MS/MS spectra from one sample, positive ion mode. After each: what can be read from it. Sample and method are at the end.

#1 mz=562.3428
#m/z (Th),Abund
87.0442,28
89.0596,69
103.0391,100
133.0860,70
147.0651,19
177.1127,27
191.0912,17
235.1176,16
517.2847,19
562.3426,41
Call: Ion C24H52NO13+, likely [M+NH4]+ of C24H48O13; structure open. Likely class: Carboxylic acids and derivatives. RT 3.2 min.
Possible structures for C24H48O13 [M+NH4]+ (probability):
CCOC(=O)COCCOCCOCCOCCOCCOCCOCCOCCOCCOCCO (in silico) (0.19)
COC(=O)CCOCCOCCOCCOCCOCCOCCOCCOCCOCCOCCO (0.03)
other (0.78)
Assigned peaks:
87.0442 = C4H7O2+
89.0596 = C4H9O2+
103.0391 = C4H7O3+
133.0860 = C6H13O3+
147.0651 = C6H11O4+
177.1127 = C8H17O4+
191.0912 = C8H15O5+
235.1176 = C10H19O6+
517.2847 = C22H45O13+ (C2H7N lost)
562.3426 = C24H52NO13+ (precursor)

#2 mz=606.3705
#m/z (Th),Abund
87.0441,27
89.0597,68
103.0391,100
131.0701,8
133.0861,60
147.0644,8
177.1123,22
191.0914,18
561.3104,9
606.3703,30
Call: Ion C26H56NO14+, likely [M+NH4]+ of C26H52O14; structure open. RT 3.3 min.
Possible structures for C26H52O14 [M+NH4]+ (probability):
CCOC(=O)COCCOCCOCCOCCOCCOCCOCCOCCOCCOCCOCCO (in silico) (0.11)
COC(=O)CCOCCOCCOCCOCCOCCOCCOCCOCCOCCOCCOCCO (0.06)
other (0.83)
Assigned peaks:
87.0441 = C4H7O2+
89.0597 = C4H9O2+
103.0391 = C4H7O3+
131.0701 = C6H11O3+
133.0861 = C6H13O3+
147.0644 = C6H11O4+
177.1123 = C8H17O4+
191.0914 = C8H15O5+
561.3104 = C24H49O14+ (C2H7N lost)
606.3703 = C26H56NO14+ (precursor)

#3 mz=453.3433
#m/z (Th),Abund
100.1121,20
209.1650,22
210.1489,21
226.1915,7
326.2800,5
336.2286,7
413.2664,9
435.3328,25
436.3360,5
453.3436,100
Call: Composition C24H45N4O4+; not identified further. RT 3.3 min.
Assigned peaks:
100.1121 = C6H14N+
209.1650 = C12H21N2O+
210.1489 = C12H20NO2+
226.1915 = C12H24N3O+
326.2800 = C18H36N3O2+ (C6H9NO2 lost)
336.2286 = C18H30N3O3+ (C6H15NO lost)
435.3328 = C24H43N4O3+ (H2O lost)
453.3436 = C24H45N4O4+ (precursor)

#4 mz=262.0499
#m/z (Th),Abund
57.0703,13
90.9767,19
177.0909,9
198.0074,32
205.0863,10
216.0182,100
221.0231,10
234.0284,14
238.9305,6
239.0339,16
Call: No annotation. RT 4.1 min.

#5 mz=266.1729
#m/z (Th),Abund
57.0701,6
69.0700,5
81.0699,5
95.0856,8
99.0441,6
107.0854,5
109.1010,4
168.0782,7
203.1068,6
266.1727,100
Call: Composition C13H25NNaO3+; not identified further. This ion alone may not settle the call. RT 4.5 min.
Assigned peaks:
57.0701 = C4H9+
69.0700 = C5H9+ (C8H16NNaO3 lost)
81.0699 = C6H9+ (C7H16NNaO3 lost)
95.0856 = C7H11+ (C6H14NNaO3 lost)
99.0441 = C5H7O2+ (C8H18NNaO lost)
107.0854 = C8H11+ (C5H14NNaO3 lost)
109.1010 = C8H13+ (C5H12NNaO3 lost)
266.1727 = C13H25NNaO3+ (precursor)

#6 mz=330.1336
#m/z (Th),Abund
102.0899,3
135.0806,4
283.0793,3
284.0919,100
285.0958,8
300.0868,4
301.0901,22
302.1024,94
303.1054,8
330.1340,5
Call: Ion C18H20NO5+, likely [M+H]+ of C18H19NO5; structure open. RT 4.6 min.
Assigned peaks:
284.0919 = C16H14NO4+ (C2H6O lost)
302.1024 = C16H16NO5+ (C2H4 lost)
330.1340 = C18H20NO5+ (precursor)

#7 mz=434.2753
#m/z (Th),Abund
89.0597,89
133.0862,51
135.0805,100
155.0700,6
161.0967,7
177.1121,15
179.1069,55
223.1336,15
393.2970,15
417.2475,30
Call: Ion C21H40NO8+, likely [M+NH4]+ of C21H36O8; structure open. RT 4.6 min.
Assigned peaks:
89.0597 = C4H9O2+
133.0862 = C6H13O3+
135.0805 = C9H11O+
155.0700 = C8H11O3+
161.0967 = C11H13O+
177.1121 = C8H17O4+
179.1069 = C11H15O2+
223.1336 = C13H19O3+
417.2475 = C21H37O8+ (NH3 lost)

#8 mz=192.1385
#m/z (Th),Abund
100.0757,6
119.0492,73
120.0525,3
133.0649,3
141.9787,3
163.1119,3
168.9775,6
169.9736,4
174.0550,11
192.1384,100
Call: Composition C12H18NO+; not identified further. RT 4.7 min.
Assigned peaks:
100.0757 = C5H10NO+ (C7H8 lost)
119.0492 = C8H7O+ (C4H11N lost)
163.1119 = C11H15O+ (CH3N lost)
192.1384 = C12H18NO+ (precursor)

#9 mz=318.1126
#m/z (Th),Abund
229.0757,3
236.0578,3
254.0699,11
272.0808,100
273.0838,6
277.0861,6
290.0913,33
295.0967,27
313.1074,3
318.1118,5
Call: No confident match or formula. RT 5.0 min.

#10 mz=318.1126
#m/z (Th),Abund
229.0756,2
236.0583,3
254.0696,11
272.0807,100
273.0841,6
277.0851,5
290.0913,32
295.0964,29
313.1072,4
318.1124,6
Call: Unassigned. RT 5.2 min.

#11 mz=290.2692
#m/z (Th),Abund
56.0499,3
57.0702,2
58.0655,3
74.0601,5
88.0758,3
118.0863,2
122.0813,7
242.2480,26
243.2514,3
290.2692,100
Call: Composition C16H36NO3+; not identified further. Likely class: Organonitrogen compounds. RT 5.3 min.
Assigned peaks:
56.0499 = C3H6N+
57.0702 = C4H9+
58.0655 = C3H8N+
74.0601 = C3H8NO+
88.0758 = C4H10NO+
118.0863 = C5H12NO2+ (C11H24O lost)
122.0813 = C4H12NO3+ (C12H24 lost)
242.2480 = C15H32NO+ (CH4O2 lost)
290.2692 = C16H36NO3+ (precursor)

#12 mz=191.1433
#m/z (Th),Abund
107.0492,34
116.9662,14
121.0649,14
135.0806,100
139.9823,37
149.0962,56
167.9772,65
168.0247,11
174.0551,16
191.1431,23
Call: Composition C13H19O+; not identified further. RT 5.5 min.
Assigned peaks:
107.0492 = C7H7O+ (C6H12 lost)
121.0649 = C8H9O+ (C5H10 lost)
135.0806 = C9H11O+ (C4H8 lost)
149.0962 = C10H13O+ (C3H6 lost)
191.1431 = C13H19O+ (precursor)

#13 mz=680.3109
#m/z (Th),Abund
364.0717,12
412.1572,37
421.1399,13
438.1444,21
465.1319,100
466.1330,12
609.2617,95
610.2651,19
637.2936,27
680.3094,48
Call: Unknown. RT 5.8 min.

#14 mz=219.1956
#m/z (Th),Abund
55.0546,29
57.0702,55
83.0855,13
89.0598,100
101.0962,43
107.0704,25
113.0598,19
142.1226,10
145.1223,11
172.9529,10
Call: Composition C12H27O3+; not identified further. RT 6.0 min.
Assigned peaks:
55.0546 = C4H7+ (C8H20O3 lost)
57.0702 = C4H9+ (C8H18O3 lost)
83.0855 = C6H11+ (C6H16O3 lost)
101.0962 = C6H13O+ (C6H14O2 lost)
107.0704 = C4H11O3+ (C8H16 lost)
145.1223 = C8H17O2+ (C4H10O lost)

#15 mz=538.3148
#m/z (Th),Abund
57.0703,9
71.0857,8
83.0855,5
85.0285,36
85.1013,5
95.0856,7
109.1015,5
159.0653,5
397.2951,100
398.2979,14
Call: Composition C25H49NO9P+; not identified further. RT 6.7 min.
Assigned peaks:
57.0703 = C4H9+
71.0857 = C5H11+
83.0855 = C6H11+
85.0285 = C4H5O2+
85.1013 = C6H13+
95.0856 = C7H11+
109.1015 = C8H13+
159.0653 = C7H11O4+
397.2951 = C23H41O5+ (C2H8NO4P lost)

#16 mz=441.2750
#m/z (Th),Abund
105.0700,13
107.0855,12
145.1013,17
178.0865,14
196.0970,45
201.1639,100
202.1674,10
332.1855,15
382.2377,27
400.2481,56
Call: Composition C26H37N2O4+; not identified further. This ion alone may not settle the call. RT 7.0 min.
Assigned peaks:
105.0700 = C8H9+
107.0855 = C8H11+
145.1013 = C11H13+
178.0865 = C10H12NO2+
196.0970 = C10H14NO3+
201.1639 = C15H21+
332.1855 = C19H26NO4+ (C7H11N lost)
382.2377 = C24H32NO3+ (C2H5NO lost)
400.2481 = C24H34NO4+ (C2H3N lost)

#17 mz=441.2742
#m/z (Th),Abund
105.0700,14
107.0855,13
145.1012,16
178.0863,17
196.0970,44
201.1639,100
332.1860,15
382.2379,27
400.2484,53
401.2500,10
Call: Composition C26H37N2O4+; not identified further. This ion alone may not settle the call. RT 7.3 min.
Assigned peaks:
105.0700 = C8H9+
107.0855 = C8H11+
145.1012 = C11H13+
178.0863 = C10H12NO2+
196.0970 = C10H14NO3+
201.1639 = C15H21+
332.1860 = C19H26NO4+ (C7H11N lost)
382.2379 = C24H32NO3+ (C2H5NO lost)
400.2484 = C24H34NO4+ (C2H3N lost)

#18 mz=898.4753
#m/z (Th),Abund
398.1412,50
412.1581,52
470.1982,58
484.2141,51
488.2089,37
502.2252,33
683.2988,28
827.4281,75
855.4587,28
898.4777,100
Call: No annotation. RT 8.0 min.

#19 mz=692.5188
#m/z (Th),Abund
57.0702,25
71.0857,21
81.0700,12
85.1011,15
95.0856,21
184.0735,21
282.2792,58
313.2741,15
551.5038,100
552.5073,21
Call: Composition C37H75NO8P+; not identified further. RT 8.2 min.
Assigned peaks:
57.0702 = C4H9+
71.0857 = C5H11+
81.0700 = C6H9+
85.1011 = C6H13+
95.0856 = C7H11+
184.0735 = C5H15NO4P+
282.2792 = C18H36NO+
313.2741 = C19H37O3+
551.5038 = C35H67O4+ (C2H8NO4P lost)

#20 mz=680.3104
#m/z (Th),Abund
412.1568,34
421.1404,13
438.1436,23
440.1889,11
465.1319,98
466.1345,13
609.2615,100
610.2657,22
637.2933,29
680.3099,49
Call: Ion C36H39FN9O4+; neutral C36H38FN9O4, RDBE 22; structure open. RT 8.7 min.
Assigned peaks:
421.1404 = C24H17N6O2+
465.1319 = C25H17N6O4+
609.2615 = C34H34FN6O4+ (C2H5N3 lost)
680.3099 = C36H39FN9O4+ (precursor)

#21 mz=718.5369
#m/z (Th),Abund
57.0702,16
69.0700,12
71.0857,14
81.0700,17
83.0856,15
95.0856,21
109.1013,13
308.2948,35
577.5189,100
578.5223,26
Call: Composition C39H77NO8P+; not identified further. RT 8.9 min.
Assigned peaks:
57.0702 = C4H9+
69.0700 = C5H9+
71.0857 = C5H11+
81.0700 = C6H9+
83.0856 = C6H11+
95.0856 = C7H11+
109.1013 = C8H13+
308.2948 = C20H38NO+
577.5189 = C37H69O4+ (C2H8NO4P lost)

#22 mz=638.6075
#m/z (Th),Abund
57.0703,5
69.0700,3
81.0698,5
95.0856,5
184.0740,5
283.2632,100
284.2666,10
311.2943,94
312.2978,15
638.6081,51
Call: Composition C40H80NO4+; not identified further. RT 8.9 min.
Assigned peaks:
57.0703 = C4H9+
81.0698 = C6H9+
95.0856 = C7H11+
283.2632 = C18H35O2+
311.2943 = C20H39O2+
638.6081 = C40H80NO4+ (precursor)

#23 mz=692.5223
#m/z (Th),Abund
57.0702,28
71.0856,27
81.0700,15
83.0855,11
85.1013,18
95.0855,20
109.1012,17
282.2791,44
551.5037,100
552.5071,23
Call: Composition C37H75NO8P+; not identified further. RT 8.9 min.
Assigned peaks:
57.0702 = C4H9+
71.0856 = C5H11+
81.0700 = C6H9+
83.0855 = C6H11+
85.1013 = C6H13+
95.0855 = C7H11+
109.1012 = C8H13+
282.2791 = C18H36NO+
551.5037 = C35H67O4+ (C2H8NO4P lost)

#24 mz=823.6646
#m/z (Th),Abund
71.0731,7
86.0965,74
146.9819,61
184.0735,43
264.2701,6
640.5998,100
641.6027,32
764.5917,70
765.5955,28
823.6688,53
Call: [M+Na]+ of SM 41:1;O2, C46H93N2O6P. RT 9.2 min.
Assigned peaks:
86.0965 = C5H12N+
146.9819 = C2H5NaO4P+
640.5998 = C41H79NNaO2+ (C5H14NO4P lost)
764.5917 = C43H84NNaO6P+ (C3H9N lost)
823.6688 = C46H93N2NaO6P+ (precursor)

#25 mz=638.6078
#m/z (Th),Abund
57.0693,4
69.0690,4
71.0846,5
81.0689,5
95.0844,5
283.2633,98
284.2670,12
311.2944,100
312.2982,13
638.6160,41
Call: Composition C40H80NO4+; not identified further. RT 9.4 min.
Assigned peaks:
57.0693 = C4H9+
71.0846 = C5H11+
283.2633 = C18H35O2+
311.2944 = C20H39O2+
638.6160 = C40H80NO4+ (precursor)

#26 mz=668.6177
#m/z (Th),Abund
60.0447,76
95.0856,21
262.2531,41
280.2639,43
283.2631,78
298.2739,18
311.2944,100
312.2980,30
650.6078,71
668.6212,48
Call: Ion formula probably C41H82NO5+. RT 9.7 min.
Assigned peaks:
60.0447 = C2H6NO+
95.0856 = C7H11+
262.2531 = C18H32N+
280.2639 = C18H34NO+
283.2631 = C18H35O2+
298.2739 = C18H36NO2+
311.2944 = C20H39O2+
650.6078 = C41H80NO4+ (H2O lost)
668.6212 = C41H82NO5+ (precursor)

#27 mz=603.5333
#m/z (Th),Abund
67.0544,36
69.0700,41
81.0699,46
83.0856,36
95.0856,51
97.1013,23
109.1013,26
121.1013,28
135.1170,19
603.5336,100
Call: Ion C39H71O4+, likely [M+H-H2O]+ of C39H72O5; structure open. RT 9.7 min.
Assigned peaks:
67.0544 = C5H7+
69.0700 = C5H9+
81.0699 = C6H9+
83.0856 = C6H11+
95.0856 = C7H11+
97.1013 = C7H13+
109.1013 = C8H13+
121.1013 = C9H13+
135.1170 = C10H15+
603.5336 = C39H71O4+ (precursor)

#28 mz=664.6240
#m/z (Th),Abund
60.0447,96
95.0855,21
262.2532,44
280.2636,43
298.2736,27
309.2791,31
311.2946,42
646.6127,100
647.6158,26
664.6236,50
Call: Composition C42H82NO4+; not identified further. RT 9.8 min.
Assigned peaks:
60.0447 = C2H6NO+
95.0855 = C7H11+
262.2532 = C18H32N+
280.2636 = C18H34NO+
298.2736 = C18H36NO2+
309.2791 = C20H37O2+
311.2946 = C20H39O2+
646.6127 = C42H80NO3+ (H2O lost)
664.6236 = C42H82NO4+ (precursor)

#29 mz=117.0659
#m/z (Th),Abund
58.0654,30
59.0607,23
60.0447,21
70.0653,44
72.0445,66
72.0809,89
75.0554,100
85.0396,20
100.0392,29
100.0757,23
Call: Ion C4H9N2O2+, likely [M+H]+ of C4H8N2O2; structure open. RT 10.3 min.
Possible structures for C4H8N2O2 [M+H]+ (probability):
CC(=O)NNC(C)=O (0.11)
N-Acetylglycinamide, CC(=O)NCC(N)=O (0.04)
other (0.85)
Assigned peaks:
58.0654 = C3H8N+ (CHNO2 lost)
59.0607 = C2H7N2+ (C2H2O2 lost)
60.0447 = C2H6NO+ (C2H3NO lost)
72.0445 = C3H6NO+ (CH3NO lost)
75.0554 = C2H7N2O+ (C2H2O lost)
85.0396 = C3H5N2O+ (CH4O lost)
100.0392 = C4H6NO2+ (NH3 lost)

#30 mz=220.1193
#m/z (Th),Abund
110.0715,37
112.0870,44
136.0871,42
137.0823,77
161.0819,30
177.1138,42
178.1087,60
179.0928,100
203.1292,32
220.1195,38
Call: Ion formula probably C10H14N5O+. RT 10.5 min.
Assigned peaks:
110.0715 = C5H8N3+ (C5H6N2O lost)
112.0870 = C5H10N3+ (C5H4N2O lost)
136.0871 = C7H10N3+ (C3H4N2O lost)
137.0823 = C6H9N4+ (C4H5NO lost)
161.0819 = C8H9N4+ (C2H5NO lost)
178.1087 = C8H12N5+ (C2H2O lost)
179.0928 = C8H11N4O+ (C2H3N lost)
220.1195 = C10H14N5O+ (precursor)

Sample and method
Mass spectrometer: Q Exactive
Sample: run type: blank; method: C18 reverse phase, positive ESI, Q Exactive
Study: Chemical and Genetic Fungal Diversity
Tags: LCMS, ALTERNARIA
MassIVE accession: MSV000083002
